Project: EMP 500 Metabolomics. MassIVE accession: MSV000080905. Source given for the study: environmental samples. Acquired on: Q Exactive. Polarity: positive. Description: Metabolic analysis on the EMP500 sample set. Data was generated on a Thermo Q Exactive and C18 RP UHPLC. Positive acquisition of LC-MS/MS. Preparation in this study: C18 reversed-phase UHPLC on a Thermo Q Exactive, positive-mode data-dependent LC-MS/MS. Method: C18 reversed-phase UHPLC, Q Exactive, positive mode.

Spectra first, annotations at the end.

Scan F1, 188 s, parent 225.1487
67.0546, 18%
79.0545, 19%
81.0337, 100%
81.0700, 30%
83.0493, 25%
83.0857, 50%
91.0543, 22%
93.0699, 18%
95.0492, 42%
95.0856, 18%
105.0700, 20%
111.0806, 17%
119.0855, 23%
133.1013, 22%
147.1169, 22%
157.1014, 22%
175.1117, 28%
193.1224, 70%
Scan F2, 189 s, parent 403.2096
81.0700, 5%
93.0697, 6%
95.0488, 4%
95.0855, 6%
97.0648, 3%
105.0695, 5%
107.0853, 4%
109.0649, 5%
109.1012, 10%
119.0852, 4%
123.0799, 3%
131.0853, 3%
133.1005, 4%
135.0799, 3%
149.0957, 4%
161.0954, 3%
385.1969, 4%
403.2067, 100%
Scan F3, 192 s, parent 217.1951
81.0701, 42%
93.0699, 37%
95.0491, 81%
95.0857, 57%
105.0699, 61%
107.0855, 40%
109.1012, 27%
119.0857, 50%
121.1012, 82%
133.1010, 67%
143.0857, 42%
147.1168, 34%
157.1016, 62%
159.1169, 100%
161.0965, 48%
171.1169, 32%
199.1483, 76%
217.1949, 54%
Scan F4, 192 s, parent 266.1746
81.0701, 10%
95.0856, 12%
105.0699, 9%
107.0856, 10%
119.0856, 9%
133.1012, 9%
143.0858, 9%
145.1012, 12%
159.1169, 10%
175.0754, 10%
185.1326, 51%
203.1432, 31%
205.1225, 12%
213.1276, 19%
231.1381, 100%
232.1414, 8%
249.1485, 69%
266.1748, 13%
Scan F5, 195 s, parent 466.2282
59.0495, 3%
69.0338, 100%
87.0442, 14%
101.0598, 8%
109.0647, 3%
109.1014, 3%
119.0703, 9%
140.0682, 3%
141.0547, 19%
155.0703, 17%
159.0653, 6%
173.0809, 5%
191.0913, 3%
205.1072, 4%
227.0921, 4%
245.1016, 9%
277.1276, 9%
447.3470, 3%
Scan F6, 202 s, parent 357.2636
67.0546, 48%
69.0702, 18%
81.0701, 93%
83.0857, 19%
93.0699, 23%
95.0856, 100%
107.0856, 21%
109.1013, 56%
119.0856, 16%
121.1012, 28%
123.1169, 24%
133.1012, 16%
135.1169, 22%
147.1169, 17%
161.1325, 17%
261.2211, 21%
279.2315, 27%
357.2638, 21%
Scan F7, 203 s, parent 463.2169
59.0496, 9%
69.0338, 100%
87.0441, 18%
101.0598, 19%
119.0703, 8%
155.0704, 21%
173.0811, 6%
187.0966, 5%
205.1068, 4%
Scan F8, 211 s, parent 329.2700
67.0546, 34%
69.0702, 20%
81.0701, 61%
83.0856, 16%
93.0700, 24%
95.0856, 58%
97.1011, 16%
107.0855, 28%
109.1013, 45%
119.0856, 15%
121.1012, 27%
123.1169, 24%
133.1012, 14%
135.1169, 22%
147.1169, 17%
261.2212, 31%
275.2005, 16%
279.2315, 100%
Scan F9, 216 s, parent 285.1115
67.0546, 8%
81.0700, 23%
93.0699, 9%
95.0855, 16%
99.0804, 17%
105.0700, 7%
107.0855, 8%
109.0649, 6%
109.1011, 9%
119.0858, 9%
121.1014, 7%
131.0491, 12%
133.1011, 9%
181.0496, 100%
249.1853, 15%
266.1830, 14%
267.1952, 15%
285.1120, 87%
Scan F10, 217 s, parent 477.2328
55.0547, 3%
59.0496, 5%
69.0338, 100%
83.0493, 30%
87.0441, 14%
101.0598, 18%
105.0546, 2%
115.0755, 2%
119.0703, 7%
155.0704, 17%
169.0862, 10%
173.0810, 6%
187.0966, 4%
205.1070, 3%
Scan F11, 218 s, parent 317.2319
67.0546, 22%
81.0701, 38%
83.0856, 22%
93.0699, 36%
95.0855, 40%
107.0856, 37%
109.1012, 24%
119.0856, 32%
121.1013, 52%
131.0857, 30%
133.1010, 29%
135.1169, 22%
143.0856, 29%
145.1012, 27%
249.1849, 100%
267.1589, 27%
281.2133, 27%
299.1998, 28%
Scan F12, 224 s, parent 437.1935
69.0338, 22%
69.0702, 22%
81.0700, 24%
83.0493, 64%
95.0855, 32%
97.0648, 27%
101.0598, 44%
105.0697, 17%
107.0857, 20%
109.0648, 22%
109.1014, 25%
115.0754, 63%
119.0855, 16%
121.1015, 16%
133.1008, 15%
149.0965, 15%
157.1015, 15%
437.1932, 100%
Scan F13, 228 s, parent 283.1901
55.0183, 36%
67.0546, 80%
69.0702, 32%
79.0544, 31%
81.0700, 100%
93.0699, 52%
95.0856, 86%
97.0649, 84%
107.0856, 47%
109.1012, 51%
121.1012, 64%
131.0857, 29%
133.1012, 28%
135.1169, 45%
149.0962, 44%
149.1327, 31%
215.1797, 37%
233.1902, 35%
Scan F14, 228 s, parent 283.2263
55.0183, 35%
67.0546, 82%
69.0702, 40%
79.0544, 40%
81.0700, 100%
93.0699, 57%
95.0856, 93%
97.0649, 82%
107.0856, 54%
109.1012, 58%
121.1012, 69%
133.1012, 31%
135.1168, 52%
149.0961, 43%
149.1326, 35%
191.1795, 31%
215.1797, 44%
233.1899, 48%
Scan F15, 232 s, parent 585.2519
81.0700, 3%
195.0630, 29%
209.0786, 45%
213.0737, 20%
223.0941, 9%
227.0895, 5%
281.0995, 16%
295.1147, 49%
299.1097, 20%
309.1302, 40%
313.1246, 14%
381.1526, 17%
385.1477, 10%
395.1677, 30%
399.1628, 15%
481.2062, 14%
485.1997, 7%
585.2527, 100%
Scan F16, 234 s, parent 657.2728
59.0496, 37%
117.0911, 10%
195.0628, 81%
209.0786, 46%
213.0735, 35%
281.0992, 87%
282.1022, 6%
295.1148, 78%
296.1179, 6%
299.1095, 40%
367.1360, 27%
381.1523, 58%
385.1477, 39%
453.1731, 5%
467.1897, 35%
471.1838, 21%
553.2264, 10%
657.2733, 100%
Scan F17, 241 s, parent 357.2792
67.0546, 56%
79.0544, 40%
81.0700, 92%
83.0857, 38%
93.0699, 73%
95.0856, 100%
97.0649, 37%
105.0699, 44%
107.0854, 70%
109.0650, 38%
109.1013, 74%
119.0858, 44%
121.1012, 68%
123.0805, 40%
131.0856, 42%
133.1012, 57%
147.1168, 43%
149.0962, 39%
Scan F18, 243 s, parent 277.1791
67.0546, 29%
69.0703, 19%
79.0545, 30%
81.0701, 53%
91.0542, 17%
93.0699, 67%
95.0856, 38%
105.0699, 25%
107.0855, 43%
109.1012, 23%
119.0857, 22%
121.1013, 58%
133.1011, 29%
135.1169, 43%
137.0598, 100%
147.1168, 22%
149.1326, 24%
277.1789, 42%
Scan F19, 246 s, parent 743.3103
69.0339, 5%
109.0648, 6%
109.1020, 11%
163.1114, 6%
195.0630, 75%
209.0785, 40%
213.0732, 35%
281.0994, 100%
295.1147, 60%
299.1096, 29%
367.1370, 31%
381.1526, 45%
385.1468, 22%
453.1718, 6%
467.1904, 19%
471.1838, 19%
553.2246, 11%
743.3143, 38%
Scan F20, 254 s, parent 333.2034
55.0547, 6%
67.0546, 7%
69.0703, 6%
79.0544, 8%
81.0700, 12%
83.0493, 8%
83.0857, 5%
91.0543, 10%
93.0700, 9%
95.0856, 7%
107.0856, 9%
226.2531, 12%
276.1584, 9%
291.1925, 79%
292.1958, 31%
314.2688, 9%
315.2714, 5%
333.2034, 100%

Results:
F1 (225.1487): Level 3: related to FA 18:4;O, with -C5H8 (-68.0626 Da). 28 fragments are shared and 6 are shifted. That gives C13H20O3 ([M+H]+). The scaffold is a hypothesis.
Fragment ions: m/z 147.1169 C11H15+ (C2H6O3 lost); m/z 133.1013 C10H13+ (C3H8O3 lost); m/z 119.0855 C9H11+ (C4H10O3 lost); m/z 111.0806 C7H11O+ (C6H10O2 lost); m/z 105.0700 C8H9+ (C5H12O3 lost); m/z 95.0856 C7H11+ (C6H10O3 lost); m/z 95.0492 C6H7O+ (C7H14O2 lost); m/z 93.0699 C7H9+ (C6H12O3 lost); m/z 91.0543 C7H7+ (C6H14O3 lost); m/z 83.0857 C6H11+ (C7H10O3 lost); m/z 83.0493 C5H7O+ (C8H14O2 lost); m/z 81.0700 C6H9+ (C7H12O3 lost); m/z 81.0337 C5H5O+ (C8H16O2 lost); m/z 79.0545 C6H7+ (C7H14O3 lost); m/z 67.0546 C5H7+ (C8H14O3 lost)
F2 (403.2096): Ion formula C21H32NaO6+; adduct and structure open. This ion alone may not settle the call.
Fragment ions: m/z 403.2067 C21H32NaO6+ precursor; m/z 385.1969 C21H30NaO5+ (H2O lost); m/z 161.0954 C11H13O+; m/z 149.0957 C10H13O+; m/z 135.0799 C9H11O+; m/z 133.1005 C10H13+; m/z 131.0853 C10H11+; m/z 123.0799 C8H11O+; m/z 119.0852 C9H11+; m/z 109.1012 C8H13+; m/z 109.0649 C7H9O+; m/z 107.0853 C8H11+; m/z 105.0695 C8H9+; m/z 97.0648 C6H9O+; m/z 95.0855 C7H11+; m/z 95.0488 C6H7O+; m/z 93.0697 C7H9+; m/z 81.0700 C6H9+
F3 (217.1951): Ion formula C16H25+; adduct and structure open.
Fragment ions: m/z 217.1949 C16H25+ precursor; m/z 159.1169 C12H15+ (C4H10 lost); m/z 147.1168 C11H15+ (C5H10 lost); m/z 133.1010 C10H13+ (C6H12 lost); m/z 119.0857 C9H11+ (C7H14 lost); m/z 109.1012 C8H13+ (C8H12 lost); m/z 107.0855 C8H11+ (C8H14 lost); m/z 105.0699 C8H9+ (C8H16 lost); m/z 95.0857 C7H11+ (C9H14 lost); m/z 93.0699 C7H9+ (C9H16 lost); m/z 81.0701 C6H9+ (C10H16 lost)
F4 (266.1746): Ion C15H24NO3+, likely [M+NH4]+ of C15H20O3; structure open. Class: Prenol lipids.
Fragment ions: m/z 266.1748 C15H24NO3+ precursor; m/z 249.1485 C15H21O3+ (NH3 lost); m/z 231.1381 C15H19O2+ (H2O + NH3 lost); m/z 213.1276 C15H17O+ (2 H2O + NH3 lost); m/z 205.1225 C13H17O2+ (C2H7NO lost); m/z 203.1432 C14H19O+ (CH5NO2 lost); m/z 185.1326 C14H17+ (CH7NO3 lost); m/z 159.1169 C12H15+ (C3H9NO3 lost); m/z 145.1012 C11H13+ (C4H11NO3 lost); m/z 143.0858 C11H11+ (C4H13NO3 lost); m/z 133.1012 C10H13+ (C5H11NO3 lost); m/z 119.0856 C9H11+ (C6H13NO3 lost); m/z 107.0856 C8H11+ (C7H13NO3 lost); m/z 105.0699 C8H9+ (C7H15NO3 lost); m/z 95.0856 C7H11+ (C8H13NO3 lost); m/z 81.0701 C6H9+ (C9H15NO3 lost)
F5 (466.2282): Ion C20H36NO11+, likely [M+NH4]+ of C20H32O11; structure open. Class: Carboxylic acids and derivatives.
Fragment ions: m/z 277.1276 C12H21O7+ (C8H15NO4 lost); m/z 245.1016 C11H17O6+; m/z 205.1072 C9H17O5+; m/z 173.0809 C8H13O4+; m/z 159.0653 C7H11O4+; m/z 155.0703 C8H11O3+; m/z 141.0547 C7H9O3+; m/z 119.0703 C5H11O3+; m/z 101.0598 C5H9O2+; m/z 87.0442 C4H7O2+; m/z 69.0338 C4H5O+
F6 (357.2636): Ion C20H37O5+, likely [M+H]+ of C20H36O5; structure open.
Fragment ions: m/z 357.2638 C20H37O5+ precursor; m/z 279.2315 C18H31O2+ (C2H6O3 lost); m/z 261.2211 C18H29O+ (C2H8O4 lost); m/z 161.1325 C12H17+ (C8H20O5 lost); m/z 147.1169 C11H15+; m/z 135.1169 C10H15+; m/z 133.1012 C10H13+; m/z 123.1169 C9H15+; m/z 119.0856 C9H11+; m/z 109.1013 C8H13+; m/z 107.0856 C8H11+; m/z 95.0856 C7H11+; m/z 93.0699 C7H9+; m/z 83.0857 C6H11+; m/z 81.0701 C6H9+; m/z 69.0702 C5H9+; m/z 67.0546 C5H7+
F7 (463.2169): Ion formula C21H35O11+; adduct and structure open. Class: Carboxylic acids and derivatives. Confidence 0.99.
Fragment ions: m/z 187.0966 C9H15O4+; m/z 173.0811 C8H13O4+; m/z 155.0704 C8H11O3+; m/z 119.0703 C5H11O3+; m/z 101.0598 C5H9O2+; m/z 87.0441 C4H7O2+; m/z 69.0338 C4H5O+; m/z 59.0496 C3H7O+
F8 (329.2700): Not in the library, but it fragments like FA 18:1;O2 offset by +14.0157 = +CH2. 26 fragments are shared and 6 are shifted. Ion C19H37O4+, neutral C19H36O4. Probably one more CH2 (methylated form or homolog); the site is not known. The scaffold is a hypothesis.
Fragment ions: m/z 279.2315 C18H31O2+ (CH6O2 lost); m/z 261.2212 C18H29O+ (CH8O3 lost); m/z 147.1169 C11H15+ (C8H22O4 lost); m/z 135.1169 C10H15+ (C9H22O4 lost); m/z 133.1012 C10H13+ (C9H24O4 lost); m/z 123.1169 C9H15+; m/z 119.0856 C9H11+; m/z 109.1013 C8H13+; m/z 107.0855 C8H11+; m/z 97.1011 C7H13+; m/z 95.0856 C7H11+; m/z 93.0700 C7H9+; m/z 83.0856 C6H11+; m/z 81.0701 C6H9+; m/z 69.0702 C5H9+; m/z 67.0546 C5H7+
F9 (285.1115): Ion C17H17O4+, likely [M+H]+ of C17H16O4; structure open. Confidence 0.93.
Fragment ions: m/z 285.1120 C17H17O4+ precursor; m/z 181.0496 C9H9O4+ (C8H8 lost); m/z 133.1011 C10H13+ (C7H4O4 lost); m/z 131.0491 C9H7O+ (C8H10O3 lost); m/z 119.0858 C9H11+ (C8H6O4 lost); m/z 109.0649 C7H9O+ (C10H8O3 lost); m/z 107.0855 C8H11+ (C9H6O4 lost); m/z 105.0700 C8H9+ (C9H8O4 lost); m/z 99.0804 C6H11O+ (C11H6O3 lost); m/z 95.0855 C7H11+ (C10H6O4 lost); m/z 93.0699 C7H9+ (C10H8O4 lost); m/z 81.0700 C6H9+; m/z 67.0546 C5H7+
F10 (477.2328): Ion formula C22H37O11+; adduct and structure open. Class: Carboxylic acids and derivatives. Confidence 0.94.
Fragment ions: m/z 187.0966 C9H15O4+; m/z 173.0810 C8H13O4+; m/z 169.0862 C9H13O3+; m/z 155.0704 C8H11O3+; m/z 119.0703 C5H11O3+; m/z 101.0598 C5H9O2+; m/z 87.0441 C4H7O2+; m/z 83.0493 C5H7O+; m/z 69.0338 C4H5O+; m/z 59.0496 C3H7O+
F11 (317.2319): Ion C17H33O5+, likely [M+H]+ of C17H32O5; structure open. Confidence 0.94.
Fragment ions: m/z 249.1849 C16H25O2+ (CH8O3 lost); m/z 145.1012 C11H13+ (C6H20O5 lost); m/z 143.0856 C11H11+ (C6H22O5 lost); m/z 135.1169 C10H15+ (C7H18O5 lost); m/z 133.1010 C10H13+ (C7H20O5 lost); m/z 131.0857 C10H11+ (C7H22O5 lost); m/z 119.0856 C9H11+ (C8H22O5 lost); m/z 109.1012 C8H13+; m/z 107.0856 C8H11+; m/z 95.0855 C7H11+; m/z 93.0699 C7H9+; m/z 83.0856 C6H11+; m/z 81.0701 C6H9+; m/z 67.0546 C5H7+
F12 (437.1935): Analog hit: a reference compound | CC(=O)OC1C(O)C(C)(O)C(C=CC(=O)O)C2(C)CCCC(C)(C)C12 | [M+K]+ | delta +44.0262 | +C2H4O. (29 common, 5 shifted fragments) Likely C21H34O7, observed as [M+K]+. The formula is firmer than the structure.
Fragment ions: m/z 437.1932 C21H34KO7+ precursor; m/z 157.1015 C12H13+; m/z 149.0965 C10H13O+; m/z 133.1008 C10H13+; m/z 119.0855 C9H11+; m/z 115.0754 C6H11O2+; m/z 109.1014 C8H13+; m/z 109.0648 C7H9O+; m/z 107.0857 C8H11+; m/z 105.0697 C8H9+; m/z 101.0598 C5H9O2+; m/z 97.0648 C6H9O+; m/z 95.0855 C7H11+; m/z 83.0493 C5H7O+; m/z 81.0700 C6H9+; m/z 69.0702 C5H9+; m/z 69.0338 C4H5O+
F13 (283.1901): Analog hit: FA 20:3;O2 | [M+H]+ | delta -56.0626 | -C4H8. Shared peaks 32, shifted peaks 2. Formula C16H26O4, [M+H]+. The link is tentative.
Fragment ions: m/z 149.1327 C11H17+ (C5H10O4 lost); m/z 149.0962 C10H13O+ (C6H14O3 lost); m/z 135.1169 C10H15+ (C6H12O4 lost); m/z 133.1012 C10H13+ (C6H14O4 lost); m/z 131.0857 C10H11+ (C6H16O4 lost); m/z 109.1012 C8H13+ (C8H14O4 lost); m/z 107.0856 C8H11+ (C8H16O4 lost); m/z 97.0649 C6H9O+ (C10H18O3 lost); m/z 95.0856 C7H11+ (C9H16O4 lost); m/z 93.0699 C7H9+ (C9H18O4 lost); m/z 81.0700 C6H9+; m/z 79.0544 C6H7+; m/z 69.0702 C5H9+; m/z 67.0546 C5H7+; m/z 55.0183 C3H3O+
F14 (283.2263): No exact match. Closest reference: Chaulmoogric Acid, O=C(O)CCCCCCCCCCCCC1C=CCC1 ([M+H]+ 281.2475), shifted by +1.9793 (+O -CH2). 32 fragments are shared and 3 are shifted. Ion C17H31O3+, neutral C17H30O3. The scaffold is a hypothesis.
Fragment ions: m/z 149.1326 C11H17+ (C6H14O3 lost); m/z 149.0961 C10H13O+ (C7H18O2 lost); m/z 135.1168 C10H15+ (C7H16O3 lost); m/z 133.1012 C10H13+ (C7H18O3 lost); m/z 109.1012 C8H13+ (C9H18O3 lost); m/z 107.0856 C8H11+ (C9H20O3 lost); m/z 97.0649 C6H9O+ (C11H22O2 lost); m/z 95.0856 C7H11+ (C10H20O3 lost); m/z 93.0699 C7H9+ (C10H22O3 lost); m/z 81.0700 C6H9+; m/z 79.0544 C6H7+; m/z 69.0702 C5H9+; m/z 67.0546 C5H7+; m/z 55.0183 C3H3O+
F15 (585.2519): Ion C26H42NaO13+, likely [M+Na]+ of C26H42O13; structure open. Class: Carboxylic acids and derivatives. Confidence 0.98.
Fragment ions: m/z 585.2527 C26H42NaO13+ precursor; m/z 395.1677 C18H28NaO8+ (C8H14O5 lost); m/z 313.1246 C13H22NaO7+; m/z 309.1302 C14H22NaO6+; m/z 299.1097 C12H20NaO7+; m/z 295.1147 C13H20NaO6+; m/z 281.0995 C12H18NaO6+; m/z 227.0895 C9H16NaO5+; m/z 223.0941 C10H16NaO4+; m/z 213.0737 C8H14NaO5+; m/z 209.0786 C9H14NaO4+; m/z 195.0630 C8H12NaO4+; m/z 81.0700 C6H9+
F16 (657.2728): Ion C29H46NaO15+, likely [M+Na]+ of C29H46O15; structure open. Class: Carboxylic acids and derivatives.
Fragment ions: m/z 657.2733 C29H46NaO15+ precursor; m/z 381.1523 C17H26NaO8+; m/z 367.1360 C16H24NaO8+; m/z 299.1095 C12H20NaO7+; m/z 295.1148 C13H20NaO6+; m/z 281.0992 C12H18NaO6+; m/z 213.0735 C8H14NaO5+; m/z 209.0786 C9H14NaO4+; m/z 195.0628 C8H12NaO4+; m/z 117.0911 C6H13O2+; m/z 59.0496 C3H7O+
Candidates for C29H46O15 [M+Na]+, with the chance of each: 0.18 COC(=O)CC(C)OC(=O)CC(C)OC(=O)CC(C)OC(=O)CC(C)OC(=O)CC(C)OC(=O)CC(C)OC(=O)CC(C)O (in silico); 0.82 other
F17 (357.2792): Ion formula C24H37O2+; adduct and structure open. Confidence 0.97.
Fragment ions: m/z 149.0962 C10H13O+; m/z 147.1168 C11H15+; m/z 133.1012 C10H13+; m/z 131.0856 C10H11+; m/z 123.0805 C8H11O+; m/z 119.0858 C9H11+; m/z 109.1013 C8H13+; m/z 109.0650 C7H9O+; m/z 107.0854 C8H11+; m/z 105.0699 C8H9+; m/z 97.0649 C6H9O+; m/z 95.0856 C7H11+; m/z 93.0699 C7H9+; m/z 83.0857 C6H11+; m/z 81.0700 C6H9+; m/z 79.0544 C6H7+; m/z 67.0546 C5H7+
Candidates for C24H36O2 [M+H]+, with the chance of each: 0.06 CCCC(=O)OCC=C(C)C=CC=C(C)C=CC1=C(C)CCCC1(C)C; 0.03 prop-2-enyl henicosa-2,4,6,8,10-pentaenoate, C=CCOC(=O)C=CC=CC=CC=CC=CCCCCCCCCCC; 0.91 other
F18 (277.1791): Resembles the [M+H-H2O]+ spectrum of FA 18:4;O (m/z 275.2006); the precursor differs by +O -CH2. (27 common, 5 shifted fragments) Ion formula C17H25O3+. The formula is firmer than the structure.
Fragment ions: m/z 277.1789 C17H25O3+ precursor; m/z 147.1168 C11H15+ (C6H10O3 lost); m/z 137.0598 C8H9O2+ (C9H16O lost); m/z 135.1169 C10H15+ (C7H10O3 lost); m/z 133.1011 C10H13+ (C7H12O3 lost); m/z 119.0857 C9H11+ (C8H14O3 lost); m/z 109.1012 C8H13+ (C9H12O3 lost); m/z 107.0855 C8H11+ (C9H14O3 lost); m/z 105.0699 C8H9+ (C9H16O3 lost); m/z 95.0856 C7H11+ (C10H14O3 lost); m/z 93.0699 C7H9+ (C10H16O3 lost); m/z 91.0542 C7H7+ (C10H18O3 lost); m/z 81.0701 C6H9+ (C11H16O3 lost); m/z 79.0545 C6H7+ (C11H18O3 lost); m/z 69.0703 C5H9+; m/z 67.0546 C5H7+
F19 (743.3103): Ion C33H52NaO17+, likely [M+Na]+ of C33H52O17; structure open. Class: Carboxylic acids and derivatives. Confidence 0.98.
Fragment ions: m/z 743.3143 C33H52NaO17+ precursor; m/z 553.2246 C25H38NaO12+ (C8H14O5 lost); m/z 453.1718 C20H30NaO10+; m/z 385.1468 C16H26NaO9+; m/z 299.1096 C12H20NaO7+; m/z 295.1147 C13H20NaO6+; m/z 281.0994 C12H18NaO6+; m/z 213.0732 C8H14NaO5+; m/z 209.0785 C9H14NaO4+; m/z 195.0630 C8H12NaO4+; m/z 163.1114 C11H15O+; m/z 109.1020 C8H13+; m/z 109.0648 C7H9O+; m/z 69.0339 C4H5O+
Candidates for C33H52O17 [M+Na]+, with the chance of each: 0.16 COC(=O)CC(C)OC(=O)CC(C)OC(=O)CC(C)OC(=O)CC(C)OC(=O)CC(C)OC(=O)CC(C)OC(=O)CC(C)OC(=O)CC(C)O (in silico); 0.84 other
F20 (333.2034): Ion C18H30NaO4+, likely [M+Na]+ of C18H30O4; structure open. Confidence 0.92.
Fragment ions: m/z 333.2034 C18H30NaO4+ precursor; m/z 291.1925 C16H28NaO3+ (C2H2O lost); m/z 107.0856 C8H11+; m/z 95.0856 C7H11+; m/z 93.0700 C7H9+; m/z 91.0543 C7H7+; m/z 83.0857 C6H11+; m/z 83.0493 C5H7O+; m/z 81.0700 C6H9+; m/z 79.0544 C6H7+; m/z 69.0703 C5H9+; m/z 67.0546 C5H7+; m/z 55.0547 C4H7+
